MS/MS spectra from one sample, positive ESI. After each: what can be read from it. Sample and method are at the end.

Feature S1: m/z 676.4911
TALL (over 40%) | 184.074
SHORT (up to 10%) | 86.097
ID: Lipid PC 28:1 (C36H70NO8P, [M+H]+); chains and positions are not fixed. (p = 1.00). tR 6.0 min. CE 27.5.

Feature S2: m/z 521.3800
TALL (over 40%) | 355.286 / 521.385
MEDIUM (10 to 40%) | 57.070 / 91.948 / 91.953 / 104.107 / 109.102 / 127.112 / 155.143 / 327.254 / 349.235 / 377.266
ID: Assigned ions: 377.266 C21H38NaO4+, 355.286 C21H39O4+, 349.235 C19H34NaO4+, 155.143 C10H19O+, 127.112 C8H15O+, 57.070 C4H9+. C29H54NaO6+; most likely C29H54O6 as [M+Na]+. No structure assigned. Class: Glycerolipids. (p = 0.97). tR 7.0 min. CE 27.5.

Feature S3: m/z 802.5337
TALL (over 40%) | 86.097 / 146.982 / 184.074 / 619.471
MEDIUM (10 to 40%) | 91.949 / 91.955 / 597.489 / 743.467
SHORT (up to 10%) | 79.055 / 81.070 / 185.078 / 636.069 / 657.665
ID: Fragments: 743.467 C41H69NaO8P+, 146.982 C2H5NaO4P+, 86.097 C5H12N+, 81.070 C6H9+, 79.055 C6H7+. Composition C44H78NNaO8P+; not identified further. Class: Glycerophospholipids. (p = 0.94). tR 7.3 min. CE 27.5.

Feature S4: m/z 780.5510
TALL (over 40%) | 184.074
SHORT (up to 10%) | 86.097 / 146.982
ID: Assigned ions: 184.074 C5H15NO4P+, 86.097 C5H12N+. C44H79NO8P+; most likely C44H78NO8P as [M+H]+. No structure assigned. Class: Glycerophospholipids. (p = 0.97). tR 7.7 min. CE 27.5.

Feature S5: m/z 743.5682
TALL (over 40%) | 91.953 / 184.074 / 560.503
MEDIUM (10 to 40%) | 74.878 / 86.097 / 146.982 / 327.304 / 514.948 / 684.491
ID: Lipid SM 34:0;O3 (C39H81N2O7P, [M+Na]+); chains and positions are not fixed. (p = 0.92). tR 7.7 min. CE 27.5.

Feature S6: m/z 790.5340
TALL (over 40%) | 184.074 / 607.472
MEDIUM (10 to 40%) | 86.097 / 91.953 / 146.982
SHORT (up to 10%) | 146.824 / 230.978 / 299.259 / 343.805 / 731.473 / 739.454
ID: Main product ions: 299.259 C18H35O3+, 146.982 C2H5NaO4P+, 86.097 C5H12N+. Composition C43H78NNaO8P+; not identified further. Class: Glycerophospholipids. (p = 0.93). tR 7.9 min. CE 27.5.

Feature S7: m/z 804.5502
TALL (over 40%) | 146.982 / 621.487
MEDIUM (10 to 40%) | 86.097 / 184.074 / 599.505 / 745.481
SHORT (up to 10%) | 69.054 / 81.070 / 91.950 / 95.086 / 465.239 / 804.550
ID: Assigned ions: 745.481 C41H71NaO8P+, 146.982 C2H5NaO4P+, 95.086 C7H11+, 86.097 C5H12N+. Composition C44H80NNaO8P+; not identified further. Class: Glycerophospholipids. (p = 0.96). tR 8.3 min. CE 27.5.

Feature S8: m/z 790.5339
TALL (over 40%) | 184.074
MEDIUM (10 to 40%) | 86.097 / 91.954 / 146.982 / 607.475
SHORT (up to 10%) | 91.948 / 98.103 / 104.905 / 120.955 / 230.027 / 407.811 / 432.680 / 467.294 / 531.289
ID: Assigned ions: 531.289 C28H45NaO6P+, 146.982 C2H5NaO4P+, 86.097 C5H12N+. Composition C43H78NNaO8P+; not identified further. Class: Glycerophospholipids. (p = 0.93). tR 8.3 min. CE 27.5.

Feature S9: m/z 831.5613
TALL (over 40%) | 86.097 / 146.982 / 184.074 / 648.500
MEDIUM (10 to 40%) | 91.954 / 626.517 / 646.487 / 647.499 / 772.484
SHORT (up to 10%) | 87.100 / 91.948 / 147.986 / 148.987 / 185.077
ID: Composition C45H81N2NaO8P+; not identified further. This ion alone may not settle the call. (p = 0.90). tR 8.4 min. CE 27.5.

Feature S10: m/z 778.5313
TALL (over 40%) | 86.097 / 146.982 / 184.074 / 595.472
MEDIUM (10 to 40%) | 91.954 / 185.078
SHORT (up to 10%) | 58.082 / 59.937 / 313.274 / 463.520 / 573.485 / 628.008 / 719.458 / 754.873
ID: Fragment formulas: 146.982 C2H5NaO4P+, 86.097 C5H12N+. C42H78NNaO8P+; most likely C42H78NO8P as [M+Na]+. No structure assigned. Class: Glycerophospholipids. (p = 0.94). tR 8.4 min. CE 27.5.

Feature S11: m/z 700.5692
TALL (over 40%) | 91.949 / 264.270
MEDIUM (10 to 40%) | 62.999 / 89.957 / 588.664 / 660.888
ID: Lipid: HexCer 18:1;O2/16:0 (C40H77NO8, [M+H]+). Double-bond positions are not determined. tR 9.0 min. CE 27.5.

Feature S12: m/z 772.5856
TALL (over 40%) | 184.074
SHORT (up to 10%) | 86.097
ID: C43H83NO8P+; most likely C43H82NO8P as [M+H]+. No structure assigned. Class: Glycerophospholipids. (p = 0.96). tR 9.8 min. CE 27.5.

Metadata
Instrument: Thermo Q Exactive Orbitrap
Study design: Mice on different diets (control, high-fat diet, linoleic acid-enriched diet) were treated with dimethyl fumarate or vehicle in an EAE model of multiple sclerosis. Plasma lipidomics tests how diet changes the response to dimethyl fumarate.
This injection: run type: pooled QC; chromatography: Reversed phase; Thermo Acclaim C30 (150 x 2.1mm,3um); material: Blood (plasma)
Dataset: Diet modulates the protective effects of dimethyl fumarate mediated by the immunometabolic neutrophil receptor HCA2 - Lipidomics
